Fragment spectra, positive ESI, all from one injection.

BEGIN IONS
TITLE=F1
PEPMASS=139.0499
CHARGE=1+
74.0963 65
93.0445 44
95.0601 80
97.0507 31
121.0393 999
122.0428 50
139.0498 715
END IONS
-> Putatively Urocanic acid (C6H6N2O2, [M+H]+): O=C(O)C=Cc1c[nH]cn1. Elutes at 0.3 min.
Annotated peaks: 93.0445 = C5H5N2+ | 95.0601 = C5H7N2+ | 121.0393 = C6H5N2O+ | 139.0498 = C6H7N2O2+ (precursor)

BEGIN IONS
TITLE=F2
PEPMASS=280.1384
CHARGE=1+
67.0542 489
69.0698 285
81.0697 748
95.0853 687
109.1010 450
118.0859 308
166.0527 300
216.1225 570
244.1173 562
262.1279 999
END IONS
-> C11H22NO7+; most likely C11H21NO7 as [M+H]+. No structure assigned. Elutes at 0.4 min.
Annotated peaks: 67.0542 = C5H7+ | 69.0698 = C5H9+ | 81.0697 = C6H9+ | 95.0853 = C7H11+ | 109.1010 = C8H13+ | 118.0859 = C5H12NO2+ | 216.1225 = C10H18NO4+ | 244.1173 = C11H18NO5+ | 262.1279 = C11H20NO6+
Possible structures for C11H21NO7 [M+H]+ (probability): N-(1-deoxy-fructopyranos-1-yl)-valine betaine, CC(C)C(NCC1(O)OCC(O)C(O)C1O)C(=O)O 0.07 | CC(C)C(NCC(=O)C(O)C(O)C(O)CO)C(=O)O 0.06 | N-(1-Deoxy-1-fructosyl)valine, CC(C)C(NCC1(O)OC(CO)C(O)C1O)C(=O)O 0.04 | CC(C)C(N)C(=O)OCC1(O)OC(CO)C(O)C1O 0.03 | something else 0.80

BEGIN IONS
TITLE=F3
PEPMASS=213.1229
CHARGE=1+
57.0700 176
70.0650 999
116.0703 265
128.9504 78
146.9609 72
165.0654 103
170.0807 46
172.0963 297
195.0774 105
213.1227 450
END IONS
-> Composition C10H17N2O3+; not identified further. May be an in-source fragment. Elutes at 0.4 min.
Annotated peaks: 57.0700 = C4H9+ | 70.0650 = C4H8N+ | 116.0703 = C5H10NO2+ | 165.0654 = C8H9N2O2+ | 170.0807 = C8H12NO3+ | 172.0963 = C8H14NO3+ | 213.1227 = C10H17N2O3+ (precursor)

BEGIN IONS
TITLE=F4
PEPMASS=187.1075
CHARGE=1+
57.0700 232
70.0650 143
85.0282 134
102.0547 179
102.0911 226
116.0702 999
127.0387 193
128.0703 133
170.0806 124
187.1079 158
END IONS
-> C8H15N2O3+; most likely C8H14N2O3 as [M+H]+. No structure assigned. Elutes at 0.4 min.
Annotated peaks: 57.0700 = C4H9+ | 70.0650 = C4H8N+ | 85.0282 = C4H5O2+ | 102.0547 = C4H8NO2+ | 102.0911 = C5H12NO+ | 116.0702 = C5H10NO2+ | 127.0387 = C6H7O3+ | 128.0703 = C6H10NO2+ | 170.0806 = C8H12NO3+ | 187.1079 = C8H15N2O3+ (precursor)
Possible structures for C8H14N2O3 [M+H]+ (probability): Alanyl-proline, CC(N)C(=O)N1CCCC1C(=O)O 0.34 | 1-[2-(methylamino)acetyl]pyrrolidine-2-carboxylic acid, CNCC(=O)N1CCCC1C(=O)O 0.03 | something else 0.63

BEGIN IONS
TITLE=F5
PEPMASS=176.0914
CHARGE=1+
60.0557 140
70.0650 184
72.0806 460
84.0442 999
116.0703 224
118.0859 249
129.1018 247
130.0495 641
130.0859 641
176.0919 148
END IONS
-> C7H14NO4+; most likely C7H13NO4 as [M+H]+. No structure assigned. Likely class: Carboxylic acids and derivatives. Elutes at 0.4 min.
Annotated peaks: 70.0650 = C4H8N+ | 72.0806 = C4H10N+ | 84.0442 = C4H6NO+ | 116.0703 = C5H10NO2+ | 118.0859 = C5H12NO2+ | 130.0495 = C5H8NO3+ | 130.0859 = C6H12NO2+ | 176.0919 = C7H14NO4+ (precursor)
Possible structures for C7H13NO4 [M+H]+ (probability): Poly(gamma-ethyl L-glutamate), CCOC(=O)CCC(N)C(=O)O 0.48 | something else 0.52

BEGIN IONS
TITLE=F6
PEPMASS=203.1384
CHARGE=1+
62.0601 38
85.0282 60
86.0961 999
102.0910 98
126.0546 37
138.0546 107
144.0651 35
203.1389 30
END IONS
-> C9H19N2O3+; most likely C9H18N2O3 as [M+H]+. No structure assigned. Elutes at 0.4 min.
Annotated peaks: 85.0282 = C4H5O2+ | 86.0961 = C5H12N+ | 102.0910 = C5H12NO+ | 203.1389 = C9H19N2O3+ (precursor)

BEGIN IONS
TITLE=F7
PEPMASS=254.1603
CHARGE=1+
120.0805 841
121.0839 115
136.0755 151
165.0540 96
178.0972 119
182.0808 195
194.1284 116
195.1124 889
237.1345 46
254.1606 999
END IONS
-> Composition C11H20N5O2+; not identified further. Elutes at 0.5 min.
Annotated peaks: 120.0805 = C8H10N+ | 136.0755 = C8H10NO+ | 178.0972 = C9H12N3O+ | 194.1284 = C10H16N3O+ | 195.1124 = C10H15N2O2+ | 237.1345 = C11H17N4O2+ | 254.1606 = C11H20N5O2+ (precursor)

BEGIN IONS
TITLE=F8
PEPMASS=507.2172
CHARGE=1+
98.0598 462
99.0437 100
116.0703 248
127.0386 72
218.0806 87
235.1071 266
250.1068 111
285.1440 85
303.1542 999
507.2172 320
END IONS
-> C21H35N2O12+; most likely C21H34N2O12 as [M+H]+. No structure assigned. Elutes at 0.5 min.
Annotated peaks: 98.0598 = C5H8NO+ | 99.0437 = C5H7O2+ | 116.0703 = C5H10NO2+ | 127.0386 = C6H7O3+ | 218.0806 = C12H12NO3+ | 235.1071 = C12H15N2O3+ | 250.1068 = C13H16NO4+ | 285.1440 = C13H21N2O5+ | 303.1542 = C13H23N2O6+ | 507.2172 = C21H35N2O12+ (precursor)
Possible structures for C21H34N2O12 [M+H]+ (probability): COC1=C(NC(CCC(N)=O)COC2OC(COC(C)=O)C(O)C(O)C2O)CC(O)(CO)CC1=O (in silico) 0.13 | something else 0.87

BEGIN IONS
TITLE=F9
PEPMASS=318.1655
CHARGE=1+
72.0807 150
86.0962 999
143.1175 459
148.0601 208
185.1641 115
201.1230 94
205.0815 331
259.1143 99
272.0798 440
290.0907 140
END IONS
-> C13H24N3O6+; most likely C13H23N3O6 as [M+H]+. No structure assigned. Elutes at 0.6 min.
Annotated peaks: 72.0807 = C4H10N+ | 86.0962 = C5H12N+ | 143.1175 = C7H15N2O+ | 148.0601 = C5H10NO4+ | 185.1641 = C10H21N2O+ | 201.1230 = C9H17N2O3+ | 205.0815 = C7H13N2O5+
Possible structures for C13H23N3O6 [M+H]+ (probability): Leu-Gly-Glu, CC(C)CC(N)C(=O)NCC(=O)NC(CCC(=O)O)C(=O)O 0.09 | Ile-Gly-Glu, CCC(C)C(N)C(=O)NCC(=O)NC(CCC(=O)O)C(=O)O 0.04 | something else 0.87

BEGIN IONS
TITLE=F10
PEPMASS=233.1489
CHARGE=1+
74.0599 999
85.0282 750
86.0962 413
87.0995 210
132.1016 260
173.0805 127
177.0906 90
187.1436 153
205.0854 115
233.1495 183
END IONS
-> C10H21N2O4+; most likely C10H20N2O4 as [M+H]+. No structure assigned. Likely class: Carboxylic acids and derivatives. Elutes at 0.7 min.
Annotated peaks: 74.0599 = C3H8NO+ | 85.0282 = C4H5O2+ | 86.0962 = C5H12N+ | 132.1016 = C6H14NO2+ | 173.0805 = C8H13O4+ | 187.1436 = C9H19N2O2+ | 233.1495 = C10H21N2O4+ (precursor)

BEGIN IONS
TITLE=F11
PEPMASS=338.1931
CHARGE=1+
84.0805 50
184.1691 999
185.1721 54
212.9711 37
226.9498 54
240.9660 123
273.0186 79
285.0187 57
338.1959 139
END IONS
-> C16H29NNaO5+; most likely C16H29NO5 as [M+Na]+. No structure assigned. This ion alone may not settle the call. Elutes at 1.4 min.
Annotated peaks: 84.0805 = C5H10N+ | 184.1691 = C11H22NO+ | 338.1959 = C16H29NNaO5+ (precursor)

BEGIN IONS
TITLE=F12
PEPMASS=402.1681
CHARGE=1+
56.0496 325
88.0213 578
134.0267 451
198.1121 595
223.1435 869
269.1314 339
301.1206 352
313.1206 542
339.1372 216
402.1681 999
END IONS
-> C17H28N3O6S+; most likely C17H27N3O6S as [M+H]+. No structure assigned. Likely class: Carboxylic acids and derivatives. Elutes at 2.5 min.
Annotated peaks: 56.0496 = C3H6N+ | 88.0213 = C3H6NS+ | 134.0267 = C4H8NO2S+ | 198.1121 = C10H16NO3+ | 223.1435 = C12H19N2O2+ | 269.1314 = C13H21N2O2S+ | 301.1206 = C13H21N2O4S+ | 313.1206 = C14H21N2O4S+ | 339.1372 = C16H23N2O4S+ | 402.1681 = C17H28N3O6S+ (precursor)

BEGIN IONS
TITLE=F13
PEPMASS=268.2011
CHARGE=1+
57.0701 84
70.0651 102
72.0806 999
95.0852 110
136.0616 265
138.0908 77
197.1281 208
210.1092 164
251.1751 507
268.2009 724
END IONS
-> C14H26N3O2+; most likely C14H25N3O2 as [M+H]+. No structure assigned. Elutes at 2.6 min.
Annotated peaks: 57.0701 = C4H9+ | 70.0651 = C4H8N+ | 72.0806 = C4H10N+ | 95.0852 = C7H11+ | 138.0908 = C8H12NO+ | 197.1281 = C10H17N2O2+ | 251.1751 = C14H23N2O2+ | 268.2009 = C14H26N3O2+ (precursor)

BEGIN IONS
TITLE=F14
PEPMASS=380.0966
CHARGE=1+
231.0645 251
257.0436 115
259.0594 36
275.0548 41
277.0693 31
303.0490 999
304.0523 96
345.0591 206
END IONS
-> Best ion formula, uncertain: C17H18NO9+. Elutes at 3.4 min.
Annotated peaks: 231.0645 = C13H11O4+ | 257.0436 = C14H9O5+ | 275.0548 = C14H11O6+ | 303.0490 = C15H11O7+ | 345.0591 = C17H13O8+

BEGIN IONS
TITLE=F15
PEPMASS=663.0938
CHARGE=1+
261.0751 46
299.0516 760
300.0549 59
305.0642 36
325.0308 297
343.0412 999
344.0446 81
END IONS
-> Composition C30H24NaO16+; not identified further. Elutes at 3.5 min.
Annotated peaks: 261.0751 = C14H13O5+ | 299.0516 = C14H12NaO6+ | 325.0308 = C15H10NaO7+ | 343.0412 = C15H12NaO8+

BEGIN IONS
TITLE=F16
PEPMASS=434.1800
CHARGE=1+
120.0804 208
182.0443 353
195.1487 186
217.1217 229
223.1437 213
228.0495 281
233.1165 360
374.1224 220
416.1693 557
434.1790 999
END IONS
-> C22H28NO8+; most likely C22H27NO8 as [M+H]+. No structure assigned. Elutes at 3.5 min.
Annotated peaks: 120.0804 = C8H10N+ | 182.0443 = C8H8NO4+ | 217.1217 = C14H17O2+ | 228.0495 = C9H10NO6+ | 233.1165 = C14H17O3+ | 374.1224 = C19H20NO7+ | 416.1693 = C22H26NO7+ | 434.1790 = C22H28NO8+ (precursor)

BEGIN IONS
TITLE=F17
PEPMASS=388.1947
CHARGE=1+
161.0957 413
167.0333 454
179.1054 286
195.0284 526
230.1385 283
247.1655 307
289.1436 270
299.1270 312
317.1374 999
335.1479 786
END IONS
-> Composition C18H30NO8+; not identified further. Elutes at 3.7 min.
Annotated peaks: 161.0957 = C11H13O+ | 167.0333 = C8H7O4+ | 179.1054 = C11H15O2+ | 195.0284 = C9H7O5+ | 230.1385 = C11H20NO4+ | 289.1436 = C17H21O4+ | 299.1270 = C18H19O4+ | 317.1374 = C18H21O5+ | 335.1479 = C18H23O6+

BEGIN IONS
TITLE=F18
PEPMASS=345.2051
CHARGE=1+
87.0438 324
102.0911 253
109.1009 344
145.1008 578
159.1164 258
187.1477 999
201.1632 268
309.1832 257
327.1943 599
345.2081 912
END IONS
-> Unassigned. Elutes at 3.7 min.

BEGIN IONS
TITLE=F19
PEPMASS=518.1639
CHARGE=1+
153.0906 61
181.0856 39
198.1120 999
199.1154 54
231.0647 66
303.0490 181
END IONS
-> Level 4: C25H28NO11+. Elutes at 4.0 min.
Annotated peaks: 153.0906 = C9H13O2+ | 198.1120 = C10H16NO3+ | 231.0647 = C13H11O4+ | 303.0490 = C15H11O7+

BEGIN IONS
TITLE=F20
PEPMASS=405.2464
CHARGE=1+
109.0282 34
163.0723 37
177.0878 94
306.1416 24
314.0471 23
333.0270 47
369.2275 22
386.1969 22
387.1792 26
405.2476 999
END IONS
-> C19H34N4NaO4+; most likely C19H34N4O4 as [M+Na]+. No structure assigned. This ion alone may not settle the call. Elutes at 4.5 min.
Annotated peaks: 109.0282 = C6H5O2+ | 163.0723 = C8H12NaO2+ | 177.0878 = C9H14NaO2+ | 306.1416 = C13H21N3NaO4+ | 405.2476 = C19H34N4NaO4+ (precursor)

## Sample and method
Source: Alternaria
Acquired on: Q Exactive
Study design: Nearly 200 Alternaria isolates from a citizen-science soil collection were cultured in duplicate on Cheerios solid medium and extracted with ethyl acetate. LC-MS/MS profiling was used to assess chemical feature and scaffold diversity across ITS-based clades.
Extract: ethyl acetate
Time: 3 weeks
Method: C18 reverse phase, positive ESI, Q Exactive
Material: fungal culture extract
Title: Chemical and Genetic Fungal Diversity
Tags: LCMS, ALTERNARIA
Accession: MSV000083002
